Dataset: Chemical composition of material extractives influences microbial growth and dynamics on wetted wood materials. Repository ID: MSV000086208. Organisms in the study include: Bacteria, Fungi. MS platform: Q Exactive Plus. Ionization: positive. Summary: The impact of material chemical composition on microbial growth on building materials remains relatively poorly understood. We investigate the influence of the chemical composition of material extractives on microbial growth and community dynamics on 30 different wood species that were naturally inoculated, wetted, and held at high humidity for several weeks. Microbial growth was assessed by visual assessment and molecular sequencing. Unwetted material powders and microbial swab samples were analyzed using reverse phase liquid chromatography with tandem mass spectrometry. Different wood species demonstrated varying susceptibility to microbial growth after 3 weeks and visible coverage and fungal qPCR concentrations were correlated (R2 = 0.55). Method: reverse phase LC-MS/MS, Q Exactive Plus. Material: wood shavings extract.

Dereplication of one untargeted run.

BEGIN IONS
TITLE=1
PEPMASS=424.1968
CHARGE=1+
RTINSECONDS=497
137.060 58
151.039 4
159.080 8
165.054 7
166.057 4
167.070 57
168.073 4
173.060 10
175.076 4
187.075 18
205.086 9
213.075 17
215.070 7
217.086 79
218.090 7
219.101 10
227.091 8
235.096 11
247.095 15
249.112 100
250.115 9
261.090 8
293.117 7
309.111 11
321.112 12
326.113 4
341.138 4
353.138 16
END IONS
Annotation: Ion C21H30NO8+, likely [M+NH4]+ of C21H26O8; structure open. Estimated probability 0.96.
Assigned peaks: 137.060: C8H9O2+; 159.080: C11H11O+; 165.054: C9H9O3+; 167.070: C9H11O3+; 173.060: C11H9O2+; 175.076: C11H11O2+; 187.075: C12H11O2+; 205.086: C12H13O3+; 213.075: C10H13O5+; 215.070: C13H11O3+; 217.086: C13H13O3+; 219.101: C13H15O3+; 227.091: C11H15O5+; 235.096: C13H15O4+; 247.095: C14H15O4+; 249.112: C14H17O4+; 261.090: C18H13O2+; 293.117: C19H17O3+; 309.111: C19H17O4+; 321.112: C20H17O4+; 341.138: C20H21O5+ (CH9NO3 lost); 353.138: C21H21O5+ (H9NO3 lost)

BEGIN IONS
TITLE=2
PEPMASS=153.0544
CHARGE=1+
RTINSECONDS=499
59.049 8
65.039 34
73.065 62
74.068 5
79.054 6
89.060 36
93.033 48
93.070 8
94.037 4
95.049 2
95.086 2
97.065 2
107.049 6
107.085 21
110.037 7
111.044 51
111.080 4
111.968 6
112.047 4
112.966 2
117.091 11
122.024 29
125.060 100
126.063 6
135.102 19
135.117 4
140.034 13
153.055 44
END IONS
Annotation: The ion is C8H9O3+. Estimated probability 1.00.
Assigned peaks: 65.039: C5H5+ (C3H4O3 lost); 79.054: C6H7+ (C2H2O3 lost); 93.033: C6H5O+ (C2H4O2 lost); 107.049: C7H7O+ (CH2O2 lost); 111.044: C6H7O2+ (C2H2O lost); 125.060: C7H9O2+ (CO lost); 153.055: precursor

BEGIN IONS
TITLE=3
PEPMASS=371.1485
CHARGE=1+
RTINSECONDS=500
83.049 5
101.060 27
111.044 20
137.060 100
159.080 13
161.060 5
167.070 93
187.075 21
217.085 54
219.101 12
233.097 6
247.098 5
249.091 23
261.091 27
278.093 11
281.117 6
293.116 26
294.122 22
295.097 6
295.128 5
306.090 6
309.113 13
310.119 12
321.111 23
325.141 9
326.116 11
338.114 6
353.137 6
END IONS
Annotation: The ion is C21H23O6+. Estimated probability 1.00.
Assigned peaks: 83.049: C5H7O+; 101.060: C5H9O2+; 111.044: C6H7O2+; 137.060: C8H9O2+; 159.080: C11H11O+; 161.060: C10H9O2+; 167.070: C9H11O3+; 187.075: C12H11O2+; 217.085: C13H13O3+; 219.101: C13H15O3+; 233.097: C17H13O+; 249.091: C17H13O2+; 261.091: C18H13O2+; 278.093: C18H14O3+•; 281.117: C18H17O3+ (C3H6O3 lost); 293.116: C19H17O3+ (C2H6O3 lost); 295.097: C18H15O4+ (C3H8O2 lost); 310.119: C19H18O4+•; 321.111: C20H17O4+ (CH6O2 lost); 353.137: C21H21O5+ (H2O lost)

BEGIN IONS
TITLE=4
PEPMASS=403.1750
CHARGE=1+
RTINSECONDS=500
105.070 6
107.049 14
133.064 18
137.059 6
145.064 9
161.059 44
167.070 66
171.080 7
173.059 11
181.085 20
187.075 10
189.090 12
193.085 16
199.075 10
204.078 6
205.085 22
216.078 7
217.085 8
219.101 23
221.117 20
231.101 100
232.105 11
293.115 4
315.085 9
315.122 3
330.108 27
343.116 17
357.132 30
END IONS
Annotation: The ion is C22H27O7+. Estimated probability 1.00.
Assigned peaks: 105.070: C8H9+; 107.049: C7H7O+; 133.064: C9H9O+; 137.059: C8H9O2+; 145.064: C10H9O+; 161.059: C10H9O2+; 167.070: C9H11O3+; 171.080: C12H11O+; 173.059: C11H9O2+; 181.085: C10H13O3+; 187.075: C12H11O2+; 189.090: C12H13O2+; 193.085: C11H13O3+; 199.075: C13H11O2+; 205.085: C12H13O3+; 217.085: C13H13O3+; 219.101: C13H15O3+; 221.117: C13H17O3+; 231.101: C14H15O3+; 315.085: C17H15O6+ (C5H12O lost); 330.108: C18H18O6+•; 357.132: C20H21O6+ (C2H6O lost)

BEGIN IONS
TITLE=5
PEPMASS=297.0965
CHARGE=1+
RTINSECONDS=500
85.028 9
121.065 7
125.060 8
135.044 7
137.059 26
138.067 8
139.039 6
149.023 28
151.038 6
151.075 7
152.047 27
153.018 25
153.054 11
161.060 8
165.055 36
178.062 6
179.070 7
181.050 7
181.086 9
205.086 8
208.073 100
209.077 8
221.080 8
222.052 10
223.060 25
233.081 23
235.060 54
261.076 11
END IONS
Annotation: Ion C14H17O7+, likely [M+H]+ of C14H16O7; structure open. Estimated probability 0.84.
Assigned peaks: 85.028: C4H5O2+; 121.065: C8H9O+; 125.060: C7H9O2+; 135.044: C8H7O2+; 137.059: C8H9O2+; 139.039: C7H7O3+; 149.023: C8H5O3+; 151.038: C8H7O3+; 151.075: C9H11O2+; 152.047: C8H8O3+•; 153.018: C7H5O4+; 153.054: C8H9O3+; 161.060: C10H9O2+; 165.055: C9H9O3+; 179.070: C10H11O3+; 181.050: C9H9O4+; 181.086: C10H13O3+; 205.086: C12H13O3+ (C2H4O4 lost); 208.073: C11H12O4+•; 221.080: C12H13O4+ (C2H4O3 lost); 222.052: C11H10O5+•; 223.060: C11H11O5+ (C3H6O2 lost); 233.081: C13H13O4+ (CH2O2 + H2O lost); 235.060: C12H11O5+ (C2H6O2 lost); 261.076: C14H13O5+ (2 H2O lost)

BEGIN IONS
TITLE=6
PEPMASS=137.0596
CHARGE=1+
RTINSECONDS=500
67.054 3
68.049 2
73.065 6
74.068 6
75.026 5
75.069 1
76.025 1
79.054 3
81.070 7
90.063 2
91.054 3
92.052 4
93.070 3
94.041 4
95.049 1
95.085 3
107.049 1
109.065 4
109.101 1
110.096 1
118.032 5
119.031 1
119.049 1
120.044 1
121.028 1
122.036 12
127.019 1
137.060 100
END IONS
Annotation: The ion is C8H9O2+. Estimated probability 0.99.
Assigned peaks: 67.054: C5H7+ (C3H2O2 lost); 79.054: C6H7+ (C2H2O2 lost); 81.070: C6H9+ (C2O2 lost); 91.054: C7H7+ (CH2O2 lost); 93.070: C7H9+ (CO2 lost); 94.041: C6H6O+•; 95.049: C6H7O+ (C2H2O lost); 107.049: C7H7O+ (CH2O lost); 109.065: C7H9O+ (CO lost); 119.049: C8H7O+ (H2O lost); 121.028: C7H5O2+ (CH4 lost); 122.036: C7H6O2+•; 137.060: precursor

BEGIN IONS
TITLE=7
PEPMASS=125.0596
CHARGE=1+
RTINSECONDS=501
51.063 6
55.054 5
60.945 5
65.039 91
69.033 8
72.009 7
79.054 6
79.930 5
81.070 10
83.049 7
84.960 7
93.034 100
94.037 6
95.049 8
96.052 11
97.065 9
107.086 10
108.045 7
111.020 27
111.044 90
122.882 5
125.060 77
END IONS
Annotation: The ion is C7H9O2+. Possibly formed in the source. Estimated probability 1.00.
Assigned peaks: 55.054: C4H7+ (C3H2O2 lost); 65.039: C5H5+ (C2H4O2 lost); 69.033: C4H5O+ (C3H4O lost); 79.054: C6H7+ (CH2O2 lost); 81.070: C6H9+ (CO2 lost); 83.049: C5H7O+ (C2H2O lost); 93.034: C6H5O+ (CH4O lost); 95.049: C6H7O+ (CH2O lost); 97.065: C6H9O+ (CO lost); 111.044: C6H7O2+ (CH2 lost); 125.060: precursor

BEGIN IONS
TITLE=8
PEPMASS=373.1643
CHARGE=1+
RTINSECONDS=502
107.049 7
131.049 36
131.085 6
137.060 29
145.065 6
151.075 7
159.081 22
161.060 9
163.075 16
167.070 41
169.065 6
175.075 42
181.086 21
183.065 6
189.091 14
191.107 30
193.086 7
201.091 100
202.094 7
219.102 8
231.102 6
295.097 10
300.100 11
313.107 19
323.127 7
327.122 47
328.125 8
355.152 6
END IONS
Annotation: The ion is C21H25O6+. Estimated probability 0.98.
Assigned peaks: 107.049: C7H7O+; 131.049: C9H7O+; 131.085: C10H11+; 137.060: C8H9O2+; 145.065: C10H9O+; 151.075: C9H11O2+; 159.081: C11H11O+; 161.060: C10H9O2+; 163.075: C10H11O2+; 167.070: C9H11O3+; 169.065: C12H9O+; 175.075: C11H11O2+; 181.086: C10H13O3+; 183.065: C9H11O4+; 189.091: C12H13O2+; 191.107: C12H15O2+; 193.086: C11H13O3+; 201.091: C13H13O2+; 219.102: C13H15O3+; 231.102: C14H15O3+; 295.097: C18H15O4+ (C3H10O2 lost); 300.100: C17H16O5+•; 313.107: C18H17O5+ (C3H8O lost); 323.127: C20H19O4+ (CH6O2 lost); 327.122: C19H19O5+ (C2H6O lost)
